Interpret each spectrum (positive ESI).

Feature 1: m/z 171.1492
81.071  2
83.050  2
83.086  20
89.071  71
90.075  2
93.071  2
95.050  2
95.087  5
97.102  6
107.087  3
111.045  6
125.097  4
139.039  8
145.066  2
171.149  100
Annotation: C9H19N2O+; most likely C9H18N2O as [M+H]+. No structure assigned. RT = 13 s.
Peaks: 83.086 C6H11+; 89.071 C3H9N2O+; 171.149 C9H19N2O+ (precursor)
Candidates for C9H18N2O [M+H]+, with the chance of each: 3-Cyclohexyl-1,1-dimethylurea, CN(C)C(=O)NC1CCCCC1 (0.25); 1-Cyclohexyl-3-ethylurea, CCNC(=O)NC1CCCCC1 (0.05); other (0.70)

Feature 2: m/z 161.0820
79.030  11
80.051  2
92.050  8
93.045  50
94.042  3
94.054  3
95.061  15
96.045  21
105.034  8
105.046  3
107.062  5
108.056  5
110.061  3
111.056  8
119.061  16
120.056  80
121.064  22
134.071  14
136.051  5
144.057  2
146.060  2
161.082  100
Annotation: Composition C8H9N4+; not identified further. RT = 15 s.
Peaks: 79.030 C4H3N2+; 92.050 C6H6N+; 93.045 C5H5N2+; 95.061 C5H7N2+; 108.056 C5H6N3+; 119.061 C7H7N2+; 120.056 C6H6N3+; 121.064 C6H7N3+•; 134.071 C7H8N3+; 161.082 C8H9N4+ (precursor)

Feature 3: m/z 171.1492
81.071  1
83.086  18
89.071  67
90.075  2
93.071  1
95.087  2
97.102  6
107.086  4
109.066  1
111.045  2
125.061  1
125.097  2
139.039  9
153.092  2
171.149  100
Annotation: C9H19N2O+; most likely C9H18N2O as [M+H]+. No structure assigned. RT = 18 s.
Peaks: 83.086 C6H11+; 89.071 C3H9N2O+; 107.086 C8H11+; 171.149 C9H19N2O+ (precursor)
Candidates for C9H18N2O [M+H]+, with the chance of each: 3-Cyclohexyl-1,1-dimethylurea, CN(C)C(=O)NC1CCCCC1 (0.25); 1-Cyclohexyl-3-ethylurea, CCNC(=O)NC1CCCCC1 (0.05); other (0.70)

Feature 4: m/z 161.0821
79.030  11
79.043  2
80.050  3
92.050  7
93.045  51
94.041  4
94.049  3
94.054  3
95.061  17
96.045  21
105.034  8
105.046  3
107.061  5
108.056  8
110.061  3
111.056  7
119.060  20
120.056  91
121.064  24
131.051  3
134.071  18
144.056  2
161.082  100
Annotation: Composition C8H9N4+; not identified further. RT = 20 s.
Peaks: 79.030 C4H3N2+; 92.050 C6H6N+; 93.045 C5H5N2+; 95.061 C5H7N2+; 107.061 C6H7N2+; 108.056 C5H6N3+; 119.060 C7H7N2+; 120.056 C6H6N3+; 121.064 C6H7N3+•; 134.071 C7H8N3+; 161.082 C8H9N4+ (precursor)

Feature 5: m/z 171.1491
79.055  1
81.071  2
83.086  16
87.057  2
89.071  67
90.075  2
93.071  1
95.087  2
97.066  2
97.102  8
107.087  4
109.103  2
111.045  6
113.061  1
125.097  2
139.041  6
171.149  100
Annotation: C9H19N2O+; most likely C9H18N2O as [M+H]+. No structure assigned. RT = 24 s.
Peaks: 83.086 C6H11+; 89.071 C3H9N2O+; 97.102 C7H13+; 171.149 C9H19N2O+ (precursor)
Candidates for C9H18N2O [M+H]+, with the chance of each: 3-Cyclohexyl-1,1-dimethylurea, CN(C)C(=O)NC1CCCCC1 (0.25); 1-Cyclohexyl-3-ethylurea, CCNC(=O)NC1CCCCC1 (0.05); other (0.70)

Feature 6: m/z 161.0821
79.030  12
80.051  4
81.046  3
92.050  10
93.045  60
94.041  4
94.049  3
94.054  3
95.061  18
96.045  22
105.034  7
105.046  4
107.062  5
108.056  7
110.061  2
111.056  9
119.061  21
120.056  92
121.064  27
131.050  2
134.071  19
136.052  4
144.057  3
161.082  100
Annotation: Composition C8H9N4+; not identified further. RT = 25 s.
Peaks: 79.030 C4H3N2+; 92.050 C6H6N+; 93.045 C5H5N2+; 95.061 C5H7N2+; 108.056 C5H6N3+; 119.061 C7H7N2+; 120.056 C6H6N3+; 121.064 C6H7N3+•; 134.071 C7H8N3+; 161.082 C8H9N4+ (precursor)

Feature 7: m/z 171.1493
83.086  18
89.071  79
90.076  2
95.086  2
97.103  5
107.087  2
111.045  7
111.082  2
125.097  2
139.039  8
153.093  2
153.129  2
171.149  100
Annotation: C9H19N2O+; most likely C9H18N2O as [M+H]+. No structure assigned. RT = 29 s.
Peaks: 83.086 C6H11+; 89.071 C3H9N2O+; 171.149 C9H19N2O+ (precursor)
Candidates for C9H18N2O [M+H]+, with the chance of each: 3-Cyclohexyl-1,1-dimethylurea, CN(C)C(=O)NC1CCCCC1 (0.25); 1-Cyclohexyl-3-ethylurea, CCNC(=O)NC1CCCCC1 (0.05); other (0.70)

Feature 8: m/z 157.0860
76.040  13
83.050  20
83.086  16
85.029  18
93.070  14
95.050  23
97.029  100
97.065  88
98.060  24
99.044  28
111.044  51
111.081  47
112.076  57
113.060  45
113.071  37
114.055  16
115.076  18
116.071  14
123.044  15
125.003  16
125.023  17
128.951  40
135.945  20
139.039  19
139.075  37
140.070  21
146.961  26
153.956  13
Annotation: Composition C8H13O3+; not identified further. RT = 33 s.
Peaks: 83.050 C5H7O+; 83.086 C6H11+; 85.029 C4H5O2+; 93.070 C7H9+; 95.050 C6H7O+; 97.029 C5H5O2+; 97.065 C6H9O+; 99.044 C5H7O2+; 111.044 C6H7O2+; 111.081 C7H11O+; 113.060 C6H9O2+; 115.076 C6H11O2+; 123.044 C7H7O2+; 139.075 C8H11O2+
Candidates for C8H12O3 [M+H]+, with the chance of each: 4-methoxy-2-propyl-2H-furan-5-one, CCCC1C=C(OC)C(=O)O1 (0.08); 5-(3-oxobutyl)oxolan-2-one, CC(=O)CCC1CCC(=O)O1 (0.03); 5-methyl-3-(2-oxopropyl)oxolan-2-one, CC(=O)CC1CC(C)OC1=O (0.03); other (0.86)

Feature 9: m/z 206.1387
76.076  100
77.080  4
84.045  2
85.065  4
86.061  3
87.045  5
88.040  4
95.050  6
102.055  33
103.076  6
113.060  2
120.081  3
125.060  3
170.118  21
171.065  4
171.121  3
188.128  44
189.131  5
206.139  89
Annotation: Level 2: Dexpanthenol | C9H19NO4 | [M+H]+ | CC(C)(CO)C(O)C(=O)NCCCO. Class: Fatty Acyls. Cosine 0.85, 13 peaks. RT = 36 s.
Peaks: 76.076 C3H10NO+; 84.045 C4H6NO+; 85.065 C5H9O+; 86.061 C4H8NO+; 95.050 C6H7O+; 102.055 C4H8NO2+ (piece *C(=O)NCCCO); 103.076 C5H11O2+ (piece *C(O)C(C)(C)CO); 113.060 C6H9O2+; 170.118 C9H16NO2+; 188.128 C9H18NO3+; 206.139 C9H20NO4+ (precursor)

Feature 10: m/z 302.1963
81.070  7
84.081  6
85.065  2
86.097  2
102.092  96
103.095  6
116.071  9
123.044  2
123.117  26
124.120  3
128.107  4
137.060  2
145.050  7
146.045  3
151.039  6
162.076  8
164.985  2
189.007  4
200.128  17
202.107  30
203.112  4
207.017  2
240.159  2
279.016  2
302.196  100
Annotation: C15H28NO5+; most likely C15H27NO5 as [M+H]+. No structure assigned. RT = 36 s.
Peaks: 81.070 C6H9+; 84.081 C5H10N+; 102.092 C5H12NO+; 116.071 C5H10NO2+; 123.117 C9H15+; 145.050 C6H9O4+; 151.039 C8H7O3+; 162.076 C6H12NO4+; 200.128 C10H18NO3+; 202.107 C9H16NO4+; 302.196 C15H28NO5+ (precursor)
Candidates for C15H27NO5 [M+H]+, with the chance of each: CC1(C)CC(O)CC(C)(C)N1CCOC(=O)CCC(=O)O (0.30); CC1(C)CC(OC(=O)CCC(=O)O)CC(C)(C)N1CCO (0.30); other (0.40)

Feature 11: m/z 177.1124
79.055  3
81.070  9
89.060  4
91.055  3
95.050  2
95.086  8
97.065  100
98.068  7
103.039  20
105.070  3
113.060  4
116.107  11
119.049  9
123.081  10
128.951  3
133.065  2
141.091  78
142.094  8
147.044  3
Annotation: C8H17O4+; most likely C8H16O4 as [M+H]+. No structure assigned. RT = 40 s.
Peaks: 81.070 C6H9+; 89.060 C4H9O2+; 95.086 C7H11+; 97.065 C6H9O+; 103.039 C4H7O3+; 123.081 C8H11O+; 141.091 C8H13O2+
Candidates for C8H16O4 [M+H]+, with the chance of each: CC(O)C1(O)CCC(O)OC1C (in silico) (0.18); 2,3-Dihydropyrenophorolic acid, CC(O)CCC(O)CCC(=O)O (0.04); other (0.78)

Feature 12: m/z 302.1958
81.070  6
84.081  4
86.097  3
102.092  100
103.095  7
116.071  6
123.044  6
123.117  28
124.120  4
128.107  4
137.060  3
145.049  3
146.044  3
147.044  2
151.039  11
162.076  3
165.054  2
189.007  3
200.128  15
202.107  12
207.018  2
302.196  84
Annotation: C15H28NO5+; most likely C15H27NO5 as [M+H]+. No structure assigned. RT = 41 s.
Peaks: 81.070 C6H9+; 102.092 C5H12NO+; 116.071 C5H10NO2+; 123.044 C7H7O2+; 123.117 C9H15+; 128.107 C7H14NO+; 151.039 C8H7O3+; 200.128 C10H18NO3+; 202.107 C9H16NO4+; 302.196 C15H28NO5+ (precursor)
Candidates for C15H27NO5 [M+H]+, with the chance of each: CC1(C)CC(O)CC(C)(C)N1CCOC(=O)CCC(=O)O (0.30); CC1(C)CC(OC(=O)CCC(=O)O)CC(C)(C)N1CCO (0.30); other (0.40)

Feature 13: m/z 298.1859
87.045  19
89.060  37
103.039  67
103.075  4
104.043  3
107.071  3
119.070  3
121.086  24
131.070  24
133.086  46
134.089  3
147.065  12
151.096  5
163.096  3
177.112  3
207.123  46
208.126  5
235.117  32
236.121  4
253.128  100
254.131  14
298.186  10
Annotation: C12H28NO7+; most likely C12H24O7 as [M+NH4]+. No structure assigned. Class: Carboxylic acids and derivatives. RT = 42 s.
Peaks: 87.045 C4H7O2+; 89.060 C4H9O2+; 103.039 C4H7O3+; 103.075 C5H11O2+; 121.086 C5H13O3+; 131.070 C6H11O3+; 147.065 C6H11O4+; 151.096 C6H15O4+; 207.123 C9H19O5+; 235.117 C10H19O6+; 253.128 C10H21O7+; 298.186 C12H28NO7+ (precursor)
Candidates for C12H24O7 [M+NH4]+, with the chance of each: CCOC(=O)COCCOCCOCCOCCO (0.48); other (0.52)

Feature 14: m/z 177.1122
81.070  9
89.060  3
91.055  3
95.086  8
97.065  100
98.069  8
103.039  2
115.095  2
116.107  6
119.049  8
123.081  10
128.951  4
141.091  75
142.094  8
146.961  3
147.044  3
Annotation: C8H17O4+; most likely C8H16O4 as [M+H]+. No structure assigned. RT = 47 s.
Peaks: 81.070 C6H9+; 95.086 C7H11+; 97.065 C6H9O+; 123.081 C8H11O+; 141.091 C8H13O2+
Candidates for C8H16O4 [M+H]+, with the chance of each: CC(O)C1(O)CCC(O)OC1C (in silico) (0.18); 2,3-Dihydropyrenophorolic acid, CC(O)CCC(O)CCC(=O)O (0.04); other (0.78)

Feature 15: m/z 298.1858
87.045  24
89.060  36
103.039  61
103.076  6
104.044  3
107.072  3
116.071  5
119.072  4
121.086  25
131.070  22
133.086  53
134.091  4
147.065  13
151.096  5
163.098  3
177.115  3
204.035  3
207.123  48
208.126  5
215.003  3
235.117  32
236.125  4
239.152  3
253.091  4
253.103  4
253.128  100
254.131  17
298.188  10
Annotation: C12H28NO7+; most likely C12H24O7 as [M+NH4]+. No structure assigned. Class: Carboxylic acids and derivatives. RT = 48 s.
Peaks: 87.045 C4H7O2+; 89.060 C4H9O2+; 103.039 C4H7O3+; 103.076 C5H11O2+; 121.086 C5H13O3+; 131.070 C6H11O3+; 147.065 C6H11O4+; 151.096 C6H15O4+; 207.123 C9H19O5+; 235.117 C10H19O6+; 253.128 C10H21O7+; 298.188 C12H28NO7+ (precursor)
Candidates for C12H24O7 [M+NH4]+, with the chance of each: CCOC(=O)COCCOCCOCCOCCO (0.48); other (0.52)

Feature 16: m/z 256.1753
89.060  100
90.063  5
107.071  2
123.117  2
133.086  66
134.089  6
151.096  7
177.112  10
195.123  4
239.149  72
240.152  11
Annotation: C10H22O6, seen as [M+NH4]+; assigned to pentaethylene glycol, OCCOCCOCCOCCOCCO. Class: Organooxygen compounds. RT = 56 s.
Peaks: 89.060 C4H9O2+ (piece *CCOCCO); 151.096 C6H15O4+ (piece *OCCOCCOCCO); 195.123 C8H19O5+ (piece *OCCOCCOCCOCCO); 239.149 C10H23O6+
Candidates for C10H22O6 [M+NH4]+, with the chance of each: pentaethylene glycol, OCCOCCOCCOCCOCCO (0.91); other (0.09)

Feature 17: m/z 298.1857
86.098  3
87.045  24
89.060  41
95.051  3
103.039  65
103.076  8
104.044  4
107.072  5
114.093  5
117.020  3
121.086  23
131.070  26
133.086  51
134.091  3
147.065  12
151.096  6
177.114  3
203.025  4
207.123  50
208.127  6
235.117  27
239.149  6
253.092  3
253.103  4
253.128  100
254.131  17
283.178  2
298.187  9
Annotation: C12H28NO7+; most likely C12H24O7 as [M+NH4]+. No structure assigned. Class: Carboxylic acids and derivatives. RT = 60 s.
Peaks: 87.045 C4H7O2+; 89.060 C4H9O2+; 103.039 C4H7O3+; 103.076 C5H11O2+; 121.086 C5H13O3+; 131.070 C6H11O3+; 147.065 C6H11O4+; 151.096 C6H15O4+; 207.123 C9H19O5+; 235.117 C10H19O6+; 239.149 C10H23O6+; 253.128 C10H21O7+; 298.187 C12H28NO7+ (precursor)
Candidates for C12H24O7 [M+NH4]+, with the chance of each: CCOC(=O)COCCOCCOCCOCCO (0.48); other (0.52)

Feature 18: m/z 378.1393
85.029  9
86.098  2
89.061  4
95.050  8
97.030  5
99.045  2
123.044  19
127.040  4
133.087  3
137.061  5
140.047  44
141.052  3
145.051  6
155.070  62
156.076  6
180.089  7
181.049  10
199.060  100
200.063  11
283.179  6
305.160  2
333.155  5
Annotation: [M+NH4]+ of C15H20O10: Glucosyringic acid, COc1cc(C(=O)O)cc(OC)c1OC1OC(CO)C(O)C(O)C1O, or an isomer much like it. Class: Tannins. RT = 60 s.
Peaks: 85.029 C4H5O2+; 95.050 C6H7O+; 123.044 C7H7O2+; 137.061 C8H9O2+; 140.047 C7H8O3+•; 155.070 C8H11O3+; 181.049 C9H9O4+; 199.060 C9H11O5+
Candidates for C15H20O10 [M+NH4]+, with the chance of each: Glucosyringic acid, COc1cc(C(=O)O)cc(OC)c1OC1OC(CO)C(O)C(O)C1O (0.40); Benzoic acid + 1O, 2MeO, O-Hex, COc1cc(C(=O)OC2OC(CO)C(O)C(O)C2O)cc(OC)c1O (0.12); other (0.48)

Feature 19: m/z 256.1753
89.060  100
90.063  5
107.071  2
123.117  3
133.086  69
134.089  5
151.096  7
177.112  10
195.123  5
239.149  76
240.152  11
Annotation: C10H22O6, seen as [M+NH4]+; assigned to pentaethylene glycol, OCCOCCOCCOCCOCCO. Class: Organooxygen compounds. RT = 62 s.
Peaks: 89.060 C4H9O2+ (piece *CCOCCO); 151.096 C6H15O4+ (piece *OCCOCCOCCO); 195.123 C8H19O5+ (piece *OCCOCCOCCOCCO); 239.149 C10H23O6+
Candidates for C10H22O6 [M+NH4]+, with the chance of each: pentaethylene glycol, OCCOCCOCCOCCOCCO (0.91); other (0.09)

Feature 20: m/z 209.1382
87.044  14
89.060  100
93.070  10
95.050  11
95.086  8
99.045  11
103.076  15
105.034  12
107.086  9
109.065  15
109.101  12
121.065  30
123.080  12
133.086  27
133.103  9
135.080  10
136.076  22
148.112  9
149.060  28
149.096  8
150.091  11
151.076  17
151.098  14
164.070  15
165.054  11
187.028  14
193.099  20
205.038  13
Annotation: C9H21O5+; most likely C9H20O5 as [M+H]+. No structure assigned. RT = 64 s.
Peaks: 87.044 C4H7O2+; 89.060 C4H9O2+; 93.070 C7H9+; 95.050 C6H7O+; 95.086 C7H11+; 99.045 C5H7O2+; 103.076 C5H11O2+; 107.086 C8H11+; 109.065 C7H9O+; 109.101 C8H13+; 121.065 C8H9O+; 123.080 C8H11O+
Candidates for C9H20O5 [M+H]+, with the chance of each: COCCOCCOCCOCCO (0.23); 3-[2-[2-(2-hydroxyethoxy)ethoxy]ethoxy]propan-1-ol, OCCCOCCOCCOCCO (in silico) (0.03); other (0.74)

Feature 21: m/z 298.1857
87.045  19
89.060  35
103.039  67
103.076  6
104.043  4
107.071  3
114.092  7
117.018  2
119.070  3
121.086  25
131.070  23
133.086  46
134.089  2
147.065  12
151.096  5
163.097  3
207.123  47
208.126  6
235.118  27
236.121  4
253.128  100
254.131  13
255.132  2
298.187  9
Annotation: C12H28NO7+; most likely C12H24O7 as [M+NH4]+. No structure assigned. Class: Carboxylic acids and derivatives. RT = 66 s.
Peaks: 87.045 C4H7O2+; 89.060 C4H9O2+; 103.039 C4H7O3+; 103.076 C5H11O2+; 121.086 C5H13O3+; 131.070 C6H11O3+; 147.065 C6H11O4+; 151.096 C6H15O4+; 207.123 C9H19O5+; 235.118 C10H19O6+; 253.128 C10H21O7+; 298.187 C12H28NO7+ (precursor)
Candidates for C12H24O7 [M+NH4]+, with the chance of each: CCOC(=O)COCCOCCOCCOCCO (0.48); other (0.52)

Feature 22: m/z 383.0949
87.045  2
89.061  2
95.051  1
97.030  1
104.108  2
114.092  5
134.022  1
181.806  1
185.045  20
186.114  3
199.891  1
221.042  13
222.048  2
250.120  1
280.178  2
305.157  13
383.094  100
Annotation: C15H20NaO10+; most likely C15H20O10 as [M+Na]+. No structure assigned. RT = 66 s.
Peaks: 87.045 C4H7O2+; 89.061 C4H9O2+; 185.045 C8H9O5+; 221.042 C9H10NaO5+; 383.094 C15H20NaO10+ (precursor)

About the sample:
Listed for the study as a whole: Homo sapiens, environmental samples
Mass spectrometer: Orbitrap (Q-Exactive)
Study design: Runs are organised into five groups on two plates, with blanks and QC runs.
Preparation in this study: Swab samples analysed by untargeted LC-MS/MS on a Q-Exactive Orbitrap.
Material: swab
